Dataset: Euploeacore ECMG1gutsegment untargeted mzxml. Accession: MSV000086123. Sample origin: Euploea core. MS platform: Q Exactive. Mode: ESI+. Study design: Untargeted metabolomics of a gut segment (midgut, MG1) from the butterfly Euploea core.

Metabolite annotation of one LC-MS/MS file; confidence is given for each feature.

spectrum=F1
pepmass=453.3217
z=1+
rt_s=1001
MZ = 69.0705, int = 31.3, ann = C5H9+;
MZ = 81.0704, int = 64.9, ann = C6H9+;
MZ = 83.0861, int = 55.4, ann = C6H11+;
MZ = 95.0859, int = 87.1, ann = C7H11+;
MZ = 97.1016, int = 49.6, ann = C7H13+;
MZ = 107.0857, int = 37.3, ann = C8H11+;
MZ = 109.1013, int = 100.0, ann = C8H13+;
MZ = 111.1170, int = 35.3, ann = C8H15+;
MZ = 121.1012, int = 32.6, ann = C9H13+;
MZ = 123.1169, int = 81.3, ann = C9H15+;
MZ = 127.0390, int = 27.0, ann = C6H7O3+;
MZ = 127.0726, int = 41.9;
MZ = 135.1167, int = 44.3, ann = C10H15+;
MZ = 137.1324, int = 32.4, ann = C10H17+;
MZ = 149.1323, int = 32.5, ann = C11H17+;
MZ = 161.1323, int = 34.5, ann = C12H17+;
MZ = 226.1912, int = 21.6;
MZ = 273.2578, int = 21.1, ann = C20H33+ loss of C6H12O6;
MZ = 275.8742, int = 22.4;
MZ = 291.2677, int = 64.2, ann = C20H35O+ loss of C6H10O5;
MZ = 312.2613, int = 53.1;
MZ = 371.2940, int = 28.8, ann = C25H39O2+ loss of CH6O4;
MZ = 386.6605, int = 21.8;
MZ = 399.2895, int = 71.6, ann = C26H39O3+ loss of 3 H2O;
MZ = 417.2995, int = 27.8, ann = C26H41O4+ loss of 2 H2O;
MZ = 435.3108, int = 80.8, ann = C26H43O5+ loss of H2O;
MZ = 435.3328, int = 90.3;
MZ = 453.3199, int = 40.2, ann = precursor
-> Ion formula C26H45O6+; adduct and structure open.

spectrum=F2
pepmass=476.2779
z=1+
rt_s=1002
MZ = 62.0608, int = 15.3, ann = C2H8NO+;
MZ = 67.0548, int = 2.0;
MZ = 69.0706, int = 1.8;
MZ = 81.0704, int = 5.5, ann = C6H9+;
MZ = 93.0704, int = 2.4;
MZ = 95.0859, int = 3.9;
MZ = 104.0529, int = 1.9;
MZ = 107.0858, int = 3.5;
MZ = 109.1015, int = 4.0, ann = C8H13+;
MZ = 119.0857, int = 2.0;
MZ = 121.1013, int = 2.8;
MZ = 123.1171, int = 1.8;
MZ = 126.1272, int = 2.1;
MZ = 133.1012, int = 6.8, ann = C10H13+;
MZ = 135.1168, int = 2.8;
MZ = 147.1167, int = 2.1;
MZ = 155.0105, int = 2.4;
MZ = 159.1169, int = 2.3;
MZ = 173.0210, int = 2.6;
MZ = 198.0527, int = 2.5;
MZ = 216.0631, int = 2.9;
MZ = 261.2212, int = 3.0;
MZ = 304.2633, int = 6.4, ann = C20H34NO+ loss of C3H9O6P;
MZ = 335.2577, int = 100.0, ann = C21H35O3+ loss of C2H8NO4P;
MZ = 391.2180, int = 1.9;
MZ = 398.2922, int = 1.8;
MZ = 407.3028, int = 2.8;
MZ = 407.3223, int = 2.0
-> Level 3: LPE 18:3 | C23H42NO7P | [M+H]+.

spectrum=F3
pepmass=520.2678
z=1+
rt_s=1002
MZ = 67.0548, int = 2.9;
MZ = 69.0705, int = 1.2;
MZ = 81.0704, int = 4.6, ann = C6H9+;
MZ = 88.0398, int = 4.7, ann = C3H6NO2+;
MZ = 93.0703, int = 2.4;
MZ = 95.0859, int = 5.2, ann = C7H11+;
MZ = 106.0502, int = 1.5;
MZ = 107.0859, int = 1.5;
MZ = 109.1013, int = 3.3;
MZ = 119.0857, int = 1.5;
MZ = 121.1012, int = 3.4;
MZ = 133.1011, int = 1.5;
MZ = 135.1166, int = 2.1;
MZ = 137.1325, int = 1.2;
MZ = 145.1012, int = 1.3;
MZ = 149.1324, int = 1.5;
MZ = 167.9795, int = 10.4;
MZ = 173.0208, int = 1.6;
MZ = 184.0733, int = 2.0;
MZ = 234.9955, int = 1.1;
MZ = 261.2209, int = 1.9;
MZ = 304.3780, int = 2.1;
MZ = 335.2578, int = 100.0, ann = C21H35O3+ loss of C3H8NO6P;
MZ = 348.2527, int = 1.5;
MZ = 408.4258, int = 1.5;
MZ = 408.4409, int = 1.5;
MZ = 459.1878, int = 44.2;
MZ = 477.1993, int = 1.7
-> Ion formula C24H43NO9P+; adduct and structure open. Class: Glycerophospholipids.

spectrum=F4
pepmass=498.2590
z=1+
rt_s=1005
MZ = 76.9893, int = 1.1;
MZ = 120.9663, int = 7.7;
MZ = 145.9976, int = 3.2;
MZ = 164.0082, int = 3.8;
MZ = 176.9923, int = 1.7;
MZ = 195.0030, int = 5.1, ann = C3H9NaO6P+;
MZ = 335.2577, int = 11.9;
MZ = 357.2400, int = 4.4, ann = C21H34NaO3+ loss of C2H8NO4P;
MZ = 375.2503, int = 3.8;
MZ = 408.4769, int = 1.0;
MZ = 437.2060, int = 18.6, ann = C21H35NaO6P+ loss of C2H7NO;
MZ = 455.2165, int = 100.0, ann = C21H37NaO7P+ loss of C2H5N;
MZ = 498.2580, int = 8.0, ann = precursor
-> Ion formula C23H42NNaO7P+; adduct and structure open. Class: Glycerophospholipids.

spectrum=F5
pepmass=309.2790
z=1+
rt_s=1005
MZ = 57.0707, int = 32.0, ann = C4H9+;
MZ = 69.0705, int = 23.2, ann = C5H9+;
MZ = 71.0862, int = 32.3, ann = C5H11+;
MZ = 81.0705, int = 50.4, ann = C6H9+;
MZ = 83.0861, int = 43.0, ann = C6H11+;
MZ = 85.1017, int = 22.1, ann = C6H13+;
MZ = 95.0860, int = 74.6, ann = C7H11+;
MZ = 97.1016, int = 44.3, ann = C7H13+;
MZ = 109.1014, int = 82.0, ann = C8H13+;
MZ = 111.1171, int = 47.2, ann = C8H15+ loss of C12H22O2;
MZ = 123.1170, int = 89.2, ann = C9H15+ loss of C11H22O2;
MZ = 125.1326, int = 32.9, ann = C9H17+ loss of C11H20O2;
MZ = 137.0597, int = 32.6;
MZ = 137.1325, int = 50.6, ann = C10H17+ loss of C10H20O2;
MZ = 147.1168, int = 17.9, ann = C11H15+ loss of C9H22O2;
MZ = 149.1324, int = 22.3, ann = C11H17+ loss of C9H20O2;
MZ = 151.1481, int = 31.9, ann = C11H19+ loss of C9H18O2;
MZ = 161.1324, int = 16.0, ann = C12H17+ loss of C8H20O2;
MZ = 163.1480, int = 15.7, ann = C12H19+ loss of C8H18O2;
MZ = 165.1274, int = 20.6, ann = C11H17O+ loss of C9H20O;
MZ = 165.1638, int = 17.8, ann = C12H21+ loss of C8H16O2;
MZ = 179.1430, int = 19.4, ann = C12H19O+ loss of C8H18O;
MZ = 249.1849, int = 16.3;
MZ = 263.2733, int = 50.0, ann = C19H35+ loss of CH2O2;
MZ = 273.2575, int = 68.6, ann = C20H33+ loss of 2 H2O;
MZ = 277.1797, int = 53.0;
MZ = 291.2681, int = 100.0, ann = C20H35O+ loss of H2O;
MZ = 309.2788, int = 20.1, ann = precursor
-> Ion formula C20H37O2+; adduct and structure open.

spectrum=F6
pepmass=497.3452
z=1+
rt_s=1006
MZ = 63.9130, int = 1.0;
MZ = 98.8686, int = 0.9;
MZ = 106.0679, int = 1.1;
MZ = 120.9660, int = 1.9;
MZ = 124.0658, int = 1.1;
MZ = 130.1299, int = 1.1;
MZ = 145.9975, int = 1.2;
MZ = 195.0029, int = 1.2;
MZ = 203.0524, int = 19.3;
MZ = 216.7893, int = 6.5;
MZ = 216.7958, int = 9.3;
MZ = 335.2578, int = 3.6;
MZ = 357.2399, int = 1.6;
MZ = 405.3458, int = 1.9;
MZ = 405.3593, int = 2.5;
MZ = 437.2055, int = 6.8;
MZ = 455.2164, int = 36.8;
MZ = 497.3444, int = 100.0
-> No annotation.

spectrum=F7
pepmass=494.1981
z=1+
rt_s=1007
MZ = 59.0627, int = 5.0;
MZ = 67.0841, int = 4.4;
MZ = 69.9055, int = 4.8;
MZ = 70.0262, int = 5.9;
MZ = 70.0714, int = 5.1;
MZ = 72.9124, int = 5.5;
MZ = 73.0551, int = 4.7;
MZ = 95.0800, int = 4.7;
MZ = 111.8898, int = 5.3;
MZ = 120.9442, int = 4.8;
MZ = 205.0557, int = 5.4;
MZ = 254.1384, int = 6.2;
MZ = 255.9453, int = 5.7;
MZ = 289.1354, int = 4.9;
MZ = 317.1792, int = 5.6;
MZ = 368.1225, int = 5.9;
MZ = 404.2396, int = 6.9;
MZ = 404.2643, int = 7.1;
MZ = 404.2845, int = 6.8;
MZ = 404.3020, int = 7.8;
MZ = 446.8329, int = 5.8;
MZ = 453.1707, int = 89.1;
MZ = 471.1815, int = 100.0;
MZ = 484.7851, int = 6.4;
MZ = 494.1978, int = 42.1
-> Unassigned.

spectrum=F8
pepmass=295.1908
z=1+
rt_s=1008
MZ = 81.0705, int = 2.4;
MZ = 111.0443, int = 13.3, ann = C6H7O2+ loss of C11H20O2;
MZ = 121.1013, int = 3.5;
MZ = 123.1170, int = 3.1;
MZ = 125.0597, int = 3.4;
MZ = 135.1167, int = 6.0, ann = C10H15+ loss of C7H12O4;
MZ = 137.0596, int = 100.0, ann = C8H9O2+ loss of C9H18O2;
MZ = 137.1324, int = 4.2, ann = C10H17+ loss of C7H10O4;
MZ = 147.1167, int = 5.2, ann = C11H15+ loss of C6H12O4;
MZ = 149.0960, int = 4.9, ann = C10H13O+ loss of C7H14O3;
MZ = 149.1323, int = 2.7;
MZ = 161.0959, int = 6.2, ann = C11H13O+ loss of C6H14O3;
MZ = 161.1323, int = 2.5;
MZ = 163.1116, int = 4.2, ann = C11H15O+ loss of C6H12O3;
MZ = 165.0909, int = 4.6, ann = C10H13O2+ loss of C7H14O2;
MZ = 175.1116, int = 5.2, ann = C12H15O+ loss of C5H12O3;
MZ = 179.1064, int = 5.3, ann = C11H15O2+ loss of C6H12O2;
MZ = 193.1222, int = 4.0, ann = C12H17O2+ loss of C5H10O2;
MZ = 203.1793, int = 14.9, ann = C15H23+ loss of C2H4O4;
MZ = 205.1950, int = 2.8;
MZ = 213.1635, int = 5.9, ann = C16H21+ loss of CH6O4;
MZ = 221.1898, int = 6.1, ann = C15H25O+ loss of C2H2O3;
MZ = 231.1742, int = 29.7, ann = C16H23O+ loss of CH2O2 + H2O;
MZ = 241.1586, int = 3.8;
MZ = 249.1848, int = 32.1, ann = C16H25O2+ loss of CH2O2;
MZ = 277.1797, int = 92.8, ann = C17H25O3+ loss of H2O;
MZ = 277.2158, int = 2.6;
MZ = 295.1902, int = 15.5, ann = precursor
-> Ion formula C17H27O4+; adduct and structure open.

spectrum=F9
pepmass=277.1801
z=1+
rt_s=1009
MZ = 81.0704, int = 4.9, ann = C6H9+ loss of C11H16O3;
MZ = 95.0859, int = 5.1, ann = C7H11+ loss of C10H14O3;
MZ = 107.0857, int = 2.6;
MZ = 109.1013, int = 2.6;
MZ = 111.0443, int = 10.5, ann = C6H7O2+ loss of C11H18O;
MZ = 121.1013, int = 5.6, ann = C9H13+ loss of C8H12O3;
MZ = 123.1169, int = 2.3;
MZ = 125.0598, int = 2.7;
MZ = 133.1012, int = 3.4;
MZ = 135.1168, int = 10.5, ann = C10H15+ loss of C7H10O3;
MZ = 137.0597, int = 100.0, ann = C8H9O2+ loss of C9H16O;
MZ = 137.1323, int = 2.6;
MZ = 147.1167, int = 4.8, ann = C11H15+ loss of C6H10O3;
MZ = 149.0960, int = 4.3, ann = C10H13O+ loss of C7H12O2;
MZ = 149.1324, int = 3.6;
MZ = 161.0960, int = 4.9, ann = C11H13O+ loss of C6H12O2;
MZ = 163.1116, int = 3.1;
MZ = 165.0909, int = 2.8;
MZ = 175.1116, int = 4.6, ann = C12H15O+ loss of C5H10O2;
MZ = 179.1065, int = 3.0;
MZ = 203.1793, int = 7.0, ann = C15H23+ loss of C2H2O3;
MZ = 213.1635, int = 4.2, ann = C16H21+ loss of CH2O2 + H2O;
MZ = 213.9225, int = 6.0;
MZ = 231.1742, int = 11.2, ann = C16H23O+ loss of CH2O2;
MZ = 236.9384, int = 3.2;
MZ = 241.1585, int = 2.5;
MZ = 249.1848, int = 6.0, ann = C16H25O2+ loss of CO;
MZ = 277.1796, int = 14.2, ann = precursor
-> Ion formula C17H25O3+; adduct and structure open.

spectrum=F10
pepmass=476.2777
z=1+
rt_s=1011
MZ = 55.0239, int = 2.9;
MZ = 62.0608, int = 12.8, ann = C2H8NO+;
MZ = 67.0548, int = 2.4;
MZ = 75.9354, int = 2.6;
MZ = 95.0859, int = 3.1;
MZ = 105.0701, int = 4.1, ann = C8H9+;
MZ = 109.1013, int = 3.0;
MZ = 121.1012, int = 4.0, ann = C9H13+;
MZ = 133.1012, int = 2.5;
MZ = 147.1169, int = 2.8;
MZ = 165.8553, int = 2.7;
MZ = 171.1637, int = 3.1;
MZ = 213.8859, int = 2.7;
MZ = 216.0628, int = 2.9;
MZ = 243.2105, int = 2.5;
MZ = 261.2212, int = 4.7, ann = C18H29O+;
MZ = 273.1069, int = 2.7;
MZ = 304.2632, int = 8.7, ann = C20H34NO+ loss of C3H9O6P;
MZ = 335.2578, int = 100.0, ann = C21H35O3+ loss of C2H8NO4P;
MZ = 354.1638, int = 3.1;
MZ = 407.7486, int = 3.0;
MZ = 407.8098, int = 3.8;
MZ = 407.8311, int = 3.1;
MZ = 407.8482, int = 4.4;
MZ = 407.8661, int = 4.2;
MZ = 407.8976, int = 2.9;
MZ = 407.9109, int = 4.4
-> Lipid: LPE 18:3 (C23H42NO7P, [M+H]+).

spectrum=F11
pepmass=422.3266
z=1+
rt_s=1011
MZ = 60.0815, int = 12.0, ann = C3H10N+;
MZ = 67.0549, int = 6.0, ann = C5H7+;
MZ = 69.0705, int = 1.4;
MZ = 81.0705, int = 12.6, ann = C6H9+;
MZ = 83.0861, int = 1.5;
MZ = 85.0289, int = 49.4, ann = C4H5O2+;
MZ = 95.0859, int = 15.8, ann = C7H11+;
MZ = 104.1072, int = 2.2, ann = C5H14NO+;
MZ = 107.0858, int = 0.9;
MZ = 109.1014, int = 12.4, ann = C8H13+;
MZ = 121.1013, int = 1.4;
MZ = 123.1169, int = 7.8, ann = C9H15+;
MZ = 135.1167, int = 1.0;
MZ = 137.1325, int = 3.1, ann = C10H17+;
MZ = 144.1018, int = 3.7, ann = C7H14NO2+;
MZ = 147.1166, int = 1.2;
MZ = 149.1324, int = 0.9;
MZ = 157.0494, int = 1.3;
MZ = 161.1323, int = 1.0;
MZ = 163.1480, int = 1.2;
MZ = 173.1323, int = 1.3;
MZ = 184.0732, int = 1.1;
MZ = 187.1479, int = 0.9;
MZ = 261.2209, int = 1.4;
MZ = 279.2316, int = 1.1;
MZ = 293.1746, int = 1.5;
MZ = 363.2524, int = 2.7, ann = C22H35O4+ loss of C3H9N;
MZ = 422.3259, int = 100.0, ann = precursor
-> Lipid: CAR 18:3 (C25H43NO4, [M+H]+).

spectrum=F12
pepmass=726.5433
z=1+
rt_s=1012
MZ = 64.0788, int = 2.9;
MZ = 67.0550, int = 3.9;
MZ = 79.0548, int = 2.9;
MZ = 81.0705, int = 6.2, ann = C6H9+;
MZ = 95.0860, int = 11.0, ann = C7H11+;
MZ = 100.1254, int = 3.2;
MZ = 102.9818, int = 2.9;
MZ = 115.0196, int = 2.8;
MZ = 121.1015, int = 4.2, ann = C9H13+;
MZ = 161.1325, int = 3.4;
MZ = 184.8279, int = 3.2;
MZ = 190.1589, int = 2.9;
MZ = 215.9427, int = 3.2;
MZ = 233.1381, int = 3.5;
MZ = 251.7553, int = 3.3;
MZ = 254.1679, int = 3.1;
MZ = 273.7527, int = 2.7;
MZ = 294.3156, int = 8.4, ann = C20H40N+;
MZ = 299.2852, int = 2.9;
MZ = 304.7538, int = 3.2;
MZ = 307.2983, int = 3.8;
MZ = 335.2579, int = 100.0, ann = C21H35O3+;
MZ = 392.2918, int = 22.0, ann = C20H43NO4P+;
MZ = 414.9705, int = 3.1;
MZ = 428.6775, int = 3.2;
MZ = 476.2574, int = 3.0;
MZ = 527.6321, int = 3.2;
MZ = 680.2794, int = 10.0
-> Ion formula C41H77NO7P+; adduct and structure open. Class: Glycerophospholipids.
